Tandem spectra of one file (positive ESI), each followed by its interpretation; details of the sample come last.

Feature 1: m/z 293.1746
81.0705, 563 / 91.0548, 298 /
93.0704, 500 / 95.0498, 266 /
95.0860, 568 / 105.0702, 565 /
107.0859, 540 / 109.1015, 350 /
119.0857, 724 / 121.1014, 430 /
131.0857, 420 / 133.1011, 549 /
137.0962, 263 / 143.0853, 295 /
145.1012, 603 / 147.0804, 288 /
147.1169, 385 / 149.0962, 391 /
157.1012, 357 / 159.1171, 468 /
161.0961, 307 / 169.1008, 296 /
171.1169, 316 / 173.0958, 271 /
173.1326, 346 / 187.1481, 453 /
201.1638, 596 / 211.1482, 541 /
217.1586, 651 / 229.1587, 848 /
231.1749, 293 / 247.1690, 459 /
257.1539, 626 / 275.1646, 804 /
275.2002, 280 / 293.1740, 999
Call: Composition C17H25O4+; not identified further. Confidence 1.00. Retention 509 s.
Assigned peaks: 81.0705 = C6H9+; 91.0548 = C7H7+; 93.0704 = C7H9+; 95.0498 = C6H7O+; 95.0860 = C7H11+; 105.0702 = C8H9+; 107.0859 = C8H11+; 109.1015 = C8H13+; 119.0857 = C9H11+; 121.1014 = C9H13+; 131.0857 = C10H11+; 133.1011 = C10H13+; 137.0962 = C9H13O+; 143.0853 = C11H11+; 145.1012 = C11H13+; 147.0804 = C10H11O+; 147.1169 = C11H15+; 149.0962 = C10H13O+; 157.1012 = C12H13+; 159.1171 = C12H15+; 161.0961 = C11H13O+; 171.1169 = C13H15+; 173.0958 = C12H13O+; 173.1326 = C13H17+; 187.1481 = C14H19+; 201.1638 = C15H21+ loss of C2H4O4; 211.1482 = C16H19+ loss of CH6O4; 217.1586 = C15H21O+ loss of C2H4O3; 229.1587 = C16H21O+ loss of CH2O2 + H2O; 231.1749 = C16H23O+ loss of CH2O3; 247.1690 = C16H23O2+ loss of CH2O2; 257.1539 = C17H21O2+ loss of 2 H2O; 275.1646 = C17H23O3+ loss of H2O; 293.1740 = precursor

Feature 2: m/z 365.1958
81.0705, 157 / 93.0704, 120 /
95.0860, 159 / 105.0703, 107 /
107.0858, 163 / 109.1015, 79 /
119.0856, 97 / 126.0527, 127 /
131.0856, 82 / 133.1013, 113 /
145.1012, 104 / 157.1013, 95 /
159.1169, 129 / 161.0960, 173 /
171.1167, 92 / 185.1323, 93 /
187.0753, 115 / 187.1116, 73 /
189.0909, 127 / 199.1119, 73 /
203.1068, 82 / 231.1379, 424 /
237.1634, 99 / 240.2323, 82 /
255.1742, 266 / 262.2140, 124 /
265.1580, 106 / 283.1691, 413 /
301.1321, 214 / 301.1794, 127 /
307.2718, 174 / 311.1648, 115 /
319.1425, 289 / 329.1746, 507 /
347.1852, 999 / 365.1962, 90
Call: Likely formula C20H28O6 ([M+H]+, ion C20H29O6+). Confidence 0.93. Retention 511 s.
Assigned peaks: 81.0705 = C6H9+; 93.0704 = C7H9+; 95.0860 = C7H11+; 105.0703 = C8H9+; 107.0858 = C8H11+; 109.1015 = C8H13+; 119.0856 = C9H11+; 131.0856 = C10H11+; 133.1013 = C10H13+; 145.1012 = C11H13+; 157.1013 = C12H13+; 159.1169 = C12H15+; 161.0960 = C11H13O+; 171.1167 = C13H15+; 185.1323 = C14H17+; 187.0753 = C12H11O2+; 187.1116 = C13H15O+; 189.0909 = C12H13O2+; 199.1119 = C14H15O+; 203.1068 = C13H15O2+; 231.1379 = C15H19O2+; 237.1634 = C18H21+; 255.1742 = C18H23O+; 283.1691 = C19H23O2+ loss of CH6O4; 311.1648 = C20H23O3+ loss of 3 H2O; 329.1746 = C20H25O4+ loss of 2 H2O; 347.1852 = C20H27O5+ loss of H2O; 365.1962 = precursor

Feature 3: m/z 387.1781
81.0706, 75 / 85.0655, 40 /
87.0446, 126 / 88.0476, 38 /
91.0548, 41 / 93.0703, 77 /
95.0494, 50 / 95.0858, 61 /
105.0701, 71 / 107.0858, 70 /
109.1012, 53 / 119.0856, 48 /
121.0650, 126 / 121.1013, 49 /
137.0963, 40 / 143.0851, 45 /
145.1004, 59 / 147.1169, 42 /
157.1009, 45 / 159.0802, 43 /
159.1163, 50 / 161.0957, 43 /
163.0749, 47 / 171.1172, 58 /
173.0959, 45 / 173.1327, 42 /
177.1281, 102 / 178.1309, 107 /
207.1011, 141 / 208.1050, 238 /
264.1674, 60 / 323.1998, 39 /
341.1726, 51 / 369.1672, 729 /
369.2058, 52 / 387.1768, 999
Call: Likely formula C20H28O6 ([M+Na]+, ion C20H28NaO6+). Confidence 0.97. Retention 513 s.
Assigned peaks: 81.0706 = C6H9+; 85.0655 = C5H9O+; 87.0446 = C4H7O2+; 91.0548 = C7H7+; 93.0703 = C7H9+; 95.0494 = C6H7O+; 95.0858 = C7H11+; 105.0701 = C8H9+; 107.0858 = C8H11+; 109.1012 = C8H13+; 119.0856 = C9H11+; 121.0650 = C8H9O+; 121.1013 = C9H13+; 137.0963 = C9H13O+; 143.0851 = C11H11+; 147.1169 = C11H15+; 157.1009 = C12H13+; 159.0802 = C11H11O+; 159.1163 = C12H15+; 161.0957 = C11H13O+; 163.0749 = C10H11O2+; 171.1172 = C13H15+; 173.0959 = C12H13O+; 173.1327 = C13H17+; 177.1281 = C12H17O+; 207.1011 = C12H15O3+; 341.1726 = C19H26NaO4+ loss of CH2O2; 369.1672 = C20H26NaO5+ loss of H2O; 387.1768 = precursor

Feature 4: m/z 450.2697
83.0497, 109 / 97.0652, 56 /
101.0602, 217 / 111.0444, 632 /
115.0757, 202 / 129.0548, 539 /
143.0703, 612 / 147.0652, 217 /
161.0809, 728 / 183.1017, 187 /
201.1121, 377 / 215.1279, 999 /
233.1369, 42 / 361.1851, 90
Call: Likely formula C21H36O9 ([M+NH4]+, ion C21H40NO9+). Confidence 0.98. Retention 519 s.
Assigned peaks: 83.0497 = C5H7O+; 97.0652 = C6H9O+; 101.0602 = C5H9O2+; 111.0444 = C6H7O2+; 115.0757 = C6H11O2+; 129.0548 = C6H9O3+; 143.0703 = C7H11O3+; 147.0652 = C6H11O4+; 161.0809 = C7H13O4+; 183.1017 = C10H15O3+; 201.1121 = C10H17O4+; 215.1279 = C11H19O4+

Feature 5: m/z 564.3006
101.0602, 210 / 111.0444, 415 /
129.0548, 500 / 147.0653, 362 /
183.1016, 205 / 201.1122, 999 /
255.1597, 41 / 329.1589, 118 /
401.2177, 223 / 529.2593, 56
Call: Likely formula C26H42O12 ([M+NH4]+, ion C26H46NO12+). Likely class: Carboxylic acids and derivatives. Confidence 0.98. Retention 523 s.
Ranked candidates for C26H42O12 [M+NH4]+: O=C(O)CCCCC(=O)OCCCCOC(=O)CCCCC(=O)OCCCCOC(=O)CCCCC(=O)O (in silico) (0.18); not listed (0.82)
Assigned peaks: 101.0602 = C5H9O2+; 111.0444 = C6H7O2+; 129.0548 = C6H9O3+; 147.0653 = C6H11O4+; 183.1016 = C10H15O3+; 201.1122 = C10H17O4+; 255.1597 = C14H23O4+; 401.2177 = C20H33O8+

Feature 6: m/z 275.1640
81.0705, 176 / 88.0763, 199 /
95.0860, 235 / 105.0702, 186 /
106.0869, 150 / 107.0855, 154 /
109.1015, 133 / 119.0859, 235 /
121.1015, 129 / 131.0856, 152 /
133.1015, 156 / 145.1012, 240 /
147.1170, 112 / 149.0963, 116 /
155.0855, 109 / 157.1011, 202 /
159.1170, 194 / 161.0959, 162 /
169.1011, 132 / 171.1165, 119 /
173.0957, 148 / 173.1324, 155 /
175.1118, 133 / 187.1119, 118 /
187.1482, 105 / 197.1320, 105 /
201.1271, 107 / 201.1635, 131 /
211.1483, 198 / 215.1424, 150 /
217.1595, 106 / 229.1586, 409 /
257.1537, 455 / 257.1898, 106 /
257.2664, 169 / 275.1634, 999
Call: Composition C17H23O3+; not identified further. Confidence 1.00. Retention 529 s.
Assigned peaks: 81.0705 = C6H9+; 95.0860 = C7H11+; 105.0702 = C8H9+; 107.0855 = C8H11+; 109.1015 = C8H13+; 119.0859 = C9H11+; 121.1015 = C9H13+; 131.0856 = C10H11+; 133.1015 = C10H13+; 145.1012 = C11H13+; 147.1170 = C11H15+; 149.0963 = C10H13O+; 155.0855 = C12H11+; 157.1011 = C12H13+; 159.1170 = C12H15+; 161.0959 = C11H13O+; 169.1011 = C13H13+; 171.1165 = C13H15+; 173.0957 = C12H13O+; 173.1324 = C13H17+; 175.1118 = C12H15O+; 187.1119 = C13H15O+ loss of C4H8O2; 187.1482 = C14H19+ loss of C3H4O3; 197.1320 = C15H17+ loss of C2H6O3; 201.1271 = C14H17O+ loss of C3H6O2; 201.1635 = C15H21+ loss of C2H2O3; 211.1483 = C16H19+ loss of CH2O2 + H2O; 217.1595 = C15H21O+ loss of C2H2O2; 229.1586 = C16H21O+ loss of CH2O2; 257.1537 = C17H21O2+ loss of H2O; 275.1634 = precursor

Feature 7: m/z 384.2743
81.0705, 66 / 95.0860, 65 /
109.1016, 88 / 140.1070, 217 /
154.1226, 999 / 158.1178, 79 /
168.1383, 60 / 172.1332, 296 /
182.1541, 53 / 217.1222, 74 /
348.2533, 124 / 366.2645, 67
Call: Likely formula C21H37NO5 ([M+H]+, ion C21H38NO5+). Confidence 0.94. Retention 530 s.
Ranked candidates for C21H37NO5 [M+H]+: O=C(O)CCCCCCCCCCC(=O)NCC1(CC(=O)O)CCCCC1 (in silico) (0.19); not listed (0.81)
Assigned peaks: 81.0705 = C6H9+; 95.0860 = C7H11+; 109.1016 = C8H13+; 140.1070 = C8H14NO+; 154.1226 = C9H16NO+; 158.1178 = C8H16NO2+; 168.1383 = C10H18NO+; 172.1332 = C9H18NO2+; 182.1541 = C11H20NO+; 348.2533 = C21H34NO3+ loss of 2 H2O; 366.2645 = C21H36NO4+ loss of H2O

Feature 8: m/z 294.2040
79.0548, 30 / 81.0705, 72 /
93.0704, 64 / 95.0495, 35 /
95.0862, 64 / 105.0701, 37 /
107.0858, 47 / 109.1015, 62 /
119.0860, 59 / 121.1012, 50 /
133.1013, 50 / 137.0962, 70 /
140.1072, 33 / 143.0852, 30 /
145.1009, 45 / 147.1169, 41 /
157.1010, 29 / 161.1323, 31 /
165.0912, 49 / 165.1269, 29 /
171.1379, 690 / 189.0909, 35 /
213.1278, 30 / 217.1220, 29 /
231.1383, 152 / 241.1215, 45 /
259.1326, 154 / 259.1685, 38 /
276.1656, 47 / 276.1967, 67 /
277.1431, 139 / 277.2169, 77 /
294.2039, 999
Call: Likely formula C15H29NO3 ([M+Na]+, ion C15H29NNaO3+). Another ion of the same compound would help confirm this. Confidence 0.91. Retention 530 s.
Assigned peaks: 79.0548 = C6H7+; 81.0705 = C6H9+; 93.0704 = C7H9+; 95.0495 = C6H7O+; 95.0862 = C7H11+; 105.0701 = C8H9+; 107.0858 = C8H11+; 109.1015 = C8H13+; 119.0860 = C9H11+; 121.1012 = C9H13+; 133.1013 = C10H13+; 137.0962 = C9H13O+; 140.1072 = C8H14NO+; 143.0852 = C11H11+; 145.1009 = C11H13+; 147.1169 = C11H15+; 157.1010 = C12H13+; 161.1323 = C12H17+; 165.1269 = C11H17O+; 171.1379 = C10H19O2+; 294.2039 = precursor

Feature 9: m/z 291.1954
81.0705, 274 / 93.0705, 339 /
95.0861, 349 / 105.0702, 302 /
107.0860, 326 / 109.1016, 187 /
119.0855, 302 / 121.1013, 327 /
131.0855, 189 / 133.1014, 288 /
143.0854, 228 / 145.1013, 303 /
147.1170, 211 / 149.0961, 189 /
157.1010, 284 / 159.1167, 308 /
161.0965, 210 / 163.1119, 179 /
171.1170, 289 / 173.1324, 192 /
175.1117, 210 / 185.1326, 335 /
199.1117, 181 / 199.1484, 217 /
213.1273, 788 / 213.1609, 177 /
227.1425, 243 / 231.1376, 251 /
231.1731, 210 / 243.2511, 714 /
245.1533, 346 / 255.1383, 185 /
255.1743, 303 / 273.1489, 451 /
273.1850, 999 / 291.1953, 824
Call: Composition C18H27O3+; not identified further. Confidence 1.00. Retention 534 s.
Assigned peaks: 81.0705 = C6H9+; 93.0705 = C7H9+; 95.0861 = C7H11+; 105.0702 = C8H9+; 107.0860 = C8H11+; 109.1016 = C8H13+; 119.0855 = C9H11+; 121.1013 = C9H13+; 131.0855 = C10H11+; 133.1014 = C10H13+; 143.0854 = C11H11+; 145.1013 = C11H13+; 147.1170 = C11H15+; 149.0961 = C10H13O+; 157.1010 = C12H13+; 159.1167 = C12H15+; 161.0965 = C11H13O+; 163.1119 = C11H15O+; 171.1170 = C13H15+; 173.1324 = C13H17+; 175.1117 = C12H15O+; 185.1326 = C14H17+; 199.1484 = C15H19+ loss of C3H8O3; 213.1273 = C15H17O+ loss of C3H10O2; 231.1376 = C15H19O2+ loss of C3H8O; 245.1533 = C16H21O2+ loss of C2H6O; 255.1743 = C18H23O+ loss of 2 H2O; 273.1850 = C18H25O2+ loss of H2O; 291.1953 = precursor

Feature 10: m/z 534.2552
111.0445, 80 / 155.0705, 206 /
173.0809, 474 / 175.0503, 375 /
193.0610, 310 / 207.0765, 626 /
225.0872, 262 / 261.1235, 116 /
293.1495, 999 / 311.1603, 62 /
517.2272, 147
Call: Likely formula C25H32N4O8 ([M+NH4]+, ion C25H36N5O8+). Likely class: Benzene and substituted derivatives. Confidence 0.95. Retention 543 s.
Ranked candidates for C25H32N4O8 [M+NH4]+: COC(=O)Nc1cc(NC(=O)OCC(C)(C)COC(=O)Nc2ccc(C)c(NC(=O)OC)c2)ccc1C (in silico) (0.12); COC(=O)Nc1ccc(C)c(NC(=O)OCC(C)(C)COC(=O)Nc2cc(NC(=O)OC)ccc2C)c1 (in silico) (0.06); not listed (0.82)
Assigned peaks: 111.0445 = C6H7O2+; 155.0705 = C8H11O3+; 173.0809 = C8H13O4+; 175.0503 = C9H7N2O2+; 193.0610 = C9H9N2O3+; 207.0765 = C10H11N2O3+; 225.0872 = C10H13N2O4+; 261.1235 = C14H17N2O3+; 293.1495 = C15H21N2O4+; 311.1603 = C15H23N2O5+

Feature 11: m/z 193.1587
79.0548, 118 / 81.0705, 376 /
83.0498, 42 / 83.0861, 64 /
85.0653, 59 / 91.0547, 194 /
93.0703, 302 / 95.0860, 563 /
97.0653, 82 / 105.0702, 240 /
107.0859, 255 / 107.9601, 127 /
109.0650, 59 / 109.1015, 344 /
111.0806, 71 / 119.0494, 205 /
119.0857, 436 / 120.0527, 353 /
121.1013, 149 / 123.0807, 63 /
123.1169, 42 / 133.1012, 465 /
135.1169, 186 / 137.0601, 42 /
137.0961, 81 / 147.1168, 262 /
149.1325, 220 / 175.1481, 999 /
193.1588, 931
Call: Composition C13H21O+; not identified further. May be an in-source fragment. Confidence 1.00. Retention 557 s.
Assigned peaks: 79.0548 = C6H7+; 81.0705 = C6H9+; 83.0498 = C5H7O+; 83.0861 = C6H11+; 85.0653 = C5H9O+; 91.0547 = C7H7+; 93.0703 = C7H9+; 95.0860 = C7H11+ loss of C6H10O; 97.0653 = C6H9O+ loss of C7H12; 105.0702 = C8H9+ loss of C5H12O; 107.0859 = C8H11+ loss of C5H10O; 109.0650 = C7H9O+ loss of C6H12; 109.1015 = C8H13+ loss of C5H8O; 111.0806 = C7H11O+ loss of C6H10; 119.0857 = C9H11+ loss of C4H10O; 121.1013 = C9H13+ loss of C4H8O; 123.0807 = C8H11O+ loss of C5H10; 123.1169 = C9H15+ loss of C4H6O; 133.1012 = C10H13+ loss of C3H8O; 135.1169 = C10H15+ loss of C3H6O; 137.0961 = C9H13O+ loss of C4H8; 147.1168 = C11H15+ loss of C2H6O; 149.1325 = C11H17+ loss of C2H4O; 175.1481 = C13H19+ loss of H2O; 193.1588 = precursor

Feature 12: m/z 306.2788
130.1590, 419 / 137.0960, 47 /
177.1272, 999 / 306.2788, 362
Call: Likely formula C20H35NO ([M+H]+, ion C20H36NO+). Likely class: Benzene and substituted derivatives. Confidence 0.78. Retention 566 s.
Ranked candidates for C20H35NO [M+H]+: 2-tert-butyl-6-[(dibutylamino)methyl]-4-methylphenol, CCCCN(CCCC)Cc1cc(C)cc(C(C)(C)C)c1O (0.34); 2-tert-butyl-4-[(dibutylamino)methyl]-6-methylphenol, CCCCN(CCCC)Cc1cc(C)c(O)c(C(C)(C)C)c1 (0.04); not listed (0.62)
Assigned peaks: 130.1590 = C8H20N+; 137.0960 = C9H13O+; 177.1272 = C12H17O+; 306.2788 = precursor

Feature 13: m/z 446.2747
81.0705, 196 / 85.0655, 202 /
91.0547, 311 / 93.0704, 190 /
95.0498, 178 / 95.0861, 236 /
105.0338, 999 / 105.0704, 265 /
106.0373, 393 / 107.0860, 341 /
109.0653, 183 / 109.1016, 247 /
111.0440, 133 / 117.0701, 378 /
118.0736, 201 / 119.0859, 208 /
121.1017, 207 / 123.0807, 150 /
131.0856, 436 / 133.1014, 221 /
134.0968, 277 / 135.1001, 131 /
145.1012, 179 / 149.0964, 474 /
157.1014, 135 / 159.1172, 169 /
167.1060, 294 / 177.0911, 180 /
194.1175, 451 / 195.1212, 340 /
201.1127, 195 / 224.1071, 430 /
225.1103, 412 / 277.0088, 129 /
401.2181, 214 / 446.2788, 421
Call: Composition C22H40NO8+; not identified further. Confidence 0.97. Retention 569 s.
Assigned peaks: 81.0705 = C6H9+; 85.0655 = C5H9O+; 91.0547 = C7H7+; 93.0704 = C7H9+; 95.0498 = C6H7O+; 95.0861 = C7H11+; 105.0338 = C7H5O+; 105.0704 = C8H9+; 107.0860 = C8H11+; 109.0653 = C7H9O+; 109.1016 = C8H13+; 111.0440 = C6H7O2+; 117.0701 = C9H9+; 119.0859 = C9H11+; 121.1017 = C9H13+; 123.0807 = C8H11O+; 131.0856 = C10H11+; 133.1014 = C10H13+; 145.1012 = C11H13+; 149.0964 = C10H13O+; 157.1014 = C12H13+; 159.1172 = C12H15+; 177.0911 = C11H13O2+; 194.1175 = C11H16NO2+; 201.1127 = C10H17O4+; 224.1071 = C15H14NO+; 401.2181 = C20H33O8+ loss of C2H7N; 446.2788 = precursor

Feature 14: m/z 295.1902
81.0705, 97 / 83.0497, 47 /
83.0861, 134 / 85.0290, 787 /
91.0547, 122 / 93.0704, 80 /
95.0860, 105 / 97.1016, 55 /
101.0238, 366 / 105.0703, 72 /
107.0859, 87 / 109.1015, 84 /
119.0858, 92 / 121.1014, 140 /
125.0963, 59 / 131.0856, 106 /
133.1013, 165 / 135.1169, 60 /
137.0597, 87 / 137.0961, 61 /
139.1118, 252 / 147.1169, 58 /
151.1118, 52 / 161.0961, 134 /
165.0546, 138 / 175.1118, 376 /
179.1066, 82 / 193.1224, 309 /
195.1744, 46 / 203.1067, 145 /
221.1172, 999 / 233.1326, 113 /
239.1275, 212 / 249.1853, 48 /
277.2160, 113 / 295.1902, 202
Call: Likely formula C17H26O4 ([M+H]+, ion C17H27O4+). Confidence 0.85. Retention 570 s.
Assigned peaks: 81.0705 = C6H9+; 83.0497 = C5H7O+; 83.0861 = C6H11+; 85.0290 = C4H5O2+; 91.0547 = C7H7+; 93.0704 = C7H9+; 95.0860 = C7H11+; 97.1016 = C7H13+; 101.0238 = C4H5O3+; 105.0703 = C8H9+; 107.0859 = C8H11+; 109.1015 = C8H13+; 119.0858 = C9H11+; 121.1014 = C9H13+; 125.0963 = C8H13O+; 131.0856 = C10H11+; 133.1013 = C10H13+; 135.1169 = C10H15+; 137.0597 = C8H9O2+; 137.0961 = C9H13O+; 139.1118 = C9H15O+; 147.1169 = C11H15+; 151.1118 = C10H15O+; 161.0961 = C11H13O+; 165.0546 = C9H9O3+; 175.1118 = C12H15O+; 179.1066 = C11H15O2+; 193.1224 = C12H17O2+; 195.1744 = C13H23O+; 221.1172 = C13H17O3+ loss of C4H10O; 239.1275 = C13H19O4+ loss of C4H8; 249.1853 = C16H25O2+ loss of CH2O2; 295.1902 = precursor

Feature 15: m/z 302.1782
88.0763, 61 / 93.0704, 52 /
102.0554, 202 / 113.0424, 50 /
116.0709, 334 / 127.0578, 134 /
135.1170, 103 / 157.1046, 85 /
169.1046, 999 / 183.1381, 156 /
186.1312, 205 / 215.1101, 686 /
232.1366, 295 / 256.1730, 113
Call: Likely formula C15H27NO3S ([M+H]+, ion C15H28NO3S+). Likely class: Carboxylic acids and derivatives. Confidence 0.93. Retention 571 s.
Assigned peaks: 88.0763 = C4H10NO+; 93.0704 = C7H9+; 102.0554 = C4H8NO2+; 113.0424 = C6H9S+; 116.0709 = C5H10NO2+; 127.0578 = C7H11S+; 135.1170 = C10H15+; 157.1046 = C9H17S+; 169.1046 = C10H17S+; 183.1381 = C11H19O2+; 186.1312 = C10H20NS+; 215.1101 = C11H19O2S+ loss of C4H9NO; 232.1366 = C11H22NO2S+ loss of C4H6O; 256.1730 = C14H26NOS+ loss of CH2O2

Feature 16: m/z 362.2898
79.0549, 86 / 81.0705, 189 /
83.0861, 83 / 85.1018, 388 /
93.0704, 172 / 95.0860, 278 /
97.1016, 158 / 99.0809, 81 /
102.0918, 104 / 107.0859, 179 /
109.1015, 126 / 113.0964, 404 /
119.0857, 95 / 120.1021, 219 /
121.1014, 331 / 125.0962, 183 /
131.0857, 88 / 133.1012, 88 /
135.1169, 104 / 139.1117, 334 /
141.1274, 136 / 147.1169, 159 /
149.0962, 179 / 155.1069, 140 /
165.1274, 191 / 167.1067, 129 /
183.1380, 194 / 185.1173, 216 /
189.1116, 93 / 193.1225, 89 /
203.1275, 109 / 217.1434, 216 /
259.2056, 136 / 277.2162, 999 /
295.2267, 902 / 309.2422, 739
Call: Composition C19H40NO5+; not identified further. Likely class: Fatty Acyls. Confidence 1.00. Retention 572 s.
Assigned peaks: 79.0549 = C6H7+; 81.0705 = C6H9+; 83.0861 = C6H11+; 85.1018 = C6H13+; 93.0704 = C7H9+; 95.0860 = C7H11+; 97.1016 = C7H13+; 99.0809 = C6H11O+; 107.0859 = C8H11+; 109.1015 = C8H13+; 113.0964 = C7H13O+; 119.0857 = C9H11+; 121.1014 = C9H13+; 125.0962 = C8H13O+; 131.0857 = C10H11+; 133.1012 = C10H13+; 135.1169 = C10H15+; 139.1117 = C9H15O+; 141.1274 = C9H17O+; 147.1169 = C11H15+; 149.0962 = C10H13O+; 155.1069 = C9H15O2+; 165.1274 = C11H17O+; 167.1067 = C10H15O2+; 183.1380 = C11H19O2+; 185.1173 = C10H17O3+; 189.1116 = C9H17O4+; 193.1225 = C12H17O2+; 203.1275 = C10H19O4+; 217.1434 = C11H21O4+; 259.2056 = C18H27O+; 277.2162 = C18H29O2+ loss of CH11NO3; 295.2267 = C18H31O3+ loss of CH9NO2; 309.2422 = C19H33O3+ loss of 2 H2O + NH3

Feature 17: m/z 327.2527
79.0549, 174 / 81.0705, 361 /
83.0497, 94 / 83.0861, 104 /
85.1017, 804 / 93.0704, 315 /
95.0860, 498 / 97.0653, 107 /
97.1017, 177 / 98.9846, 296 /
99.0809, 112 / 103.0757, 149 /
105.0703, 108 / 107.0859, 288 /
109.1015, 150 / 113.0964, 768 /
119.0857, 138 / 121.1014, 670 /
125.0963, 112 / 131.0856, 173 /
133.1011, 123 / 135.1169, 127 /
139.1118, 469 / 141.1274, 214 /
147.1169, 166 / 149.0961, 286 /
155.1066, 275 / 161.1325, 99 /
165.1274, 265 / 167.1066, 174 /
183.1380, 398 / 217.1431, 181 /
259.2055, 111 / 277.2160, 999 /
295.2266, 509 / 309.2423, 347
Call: Likely formula C19H34O4 ([M+H]+, ion C19H35O4+). Likely class: Fatty Acyls. Confidence 0.95. Retention 576 s.
Assigned peaks: 79.0549 = C6H7+; 81.0705 = C6H9+; 83.0497 = C5H7O+; 83.0861 = C6H11+; 85.1017 = C6H13+; 93.0704 = C7H9+; 95.0860 = C7H11+; 97.0653 = C6H9O+; 97.1017 = C7H13+; 99.0809 = C6H11O+; 103.0757 = C5H11O2+; 105.0703 = C8H9+; 107.0859 = C8H11+; 109.1015 = C8H13+; 113.0964 = C7H13O+; 119.0857 = C9H11+; 121.1014 = C9H13+; 125.0963 = C8H13O+; 131.0856 = C10H11+; 133.1011 = C10H13+; 135.1169 = C10H15+; 139.1118 = C9H15O+; 141.1274 = C9H17O+; 147.1169 = C11H15+; 149.0961 = C10H13O+; 155.1066 = C9H15O2+; 161.1325 = C12H17+; 165.1274 = C11H17O+; 167.1066 = C10H15O2+; 183.1380 = C11H19O2+; 217.1431 = C11H21O4+; 259.2055 = C18H27O+ loss of CH8O3; 277.2160 = C18H29O2+ loss of CH6O2; 295.2266 = C18H31O3+ loss of CH4O; 309.2423 = C19H33O3+ loss of H2O

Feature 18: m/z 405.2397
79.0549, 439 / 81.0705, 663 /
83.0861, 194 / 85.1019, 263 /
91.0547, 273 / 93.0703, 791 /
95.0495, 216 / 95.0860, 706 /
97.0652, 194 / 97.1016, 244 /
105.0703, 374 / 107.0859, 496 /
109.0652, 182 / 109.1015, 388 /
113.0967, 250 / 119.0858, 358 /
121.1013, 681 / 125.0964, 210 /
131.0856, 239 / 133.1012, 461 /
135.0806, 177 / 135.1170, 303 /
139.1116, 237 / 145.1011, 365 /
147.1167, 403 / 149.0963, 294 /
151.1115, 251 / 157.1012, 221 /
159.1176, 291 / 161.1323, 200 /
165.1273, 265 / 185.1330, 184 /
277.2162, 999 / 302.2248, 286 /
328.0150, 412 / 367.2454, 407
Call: C22H38KO4+ fits the precursor and fragments; [M+K]+ of C22H38O4. Structure not assigned. Retention 584 s.
Assigned peaks: 79.0549 = C6H7+; 81.0705 = C6H9+; 83.0861 = C6H11+; 85.1019 = C6H13+; 91.0547 = C7H7+; 93.0703 = C7H9+; 95.0495 = C6H7O+; 95.0860 = C7H11+; 97.0652 = C6H9O+; 97.1016 = C7H13+; 105.0703 = C8H9+; 107.0859 = C8H11+; 109.0652 = C7H9O+; 109.1015 = C8H13+; 113.0967 = C7H13O+; 119.0858 = C9H11+; 121.1013 = C9H13+; 125.0964 = C8H13O+; 131.0856 = C10H11+; 133.1012 = C10H13+; 135.0806 = C9H11O+; 135.1170 = C10H15+; 139.1116 = C9H15O+; 145.1011 = C11H13+; 147.1167 = C11H15+; 149.0963 = C10H13O+; 151.1115 = C10H15O+; 157.1012 = C12H13+; 159.1176 = C12H15+; 161.1323 = C12H17+; 165.1273 = C11H17O+; 185.1330 = C14H17+; 277.2162 = C18H29O2+; 302.2248 = C20H30O2+•

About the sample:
Source given for the study: environmental samples
Mass spectrometer: Q Exactive
Preparation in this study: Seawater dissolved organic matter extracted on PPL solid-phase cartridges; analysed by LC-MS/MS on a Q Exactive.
Setting: coastal survey (MBHUI)
Extract: PPL solid phase extraction
Material: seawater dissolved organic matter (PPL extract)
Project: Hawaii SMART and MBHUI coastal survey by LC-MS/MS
Tags: DOM, Hawaii, Non-targeted LC-MS/MS
MassIVE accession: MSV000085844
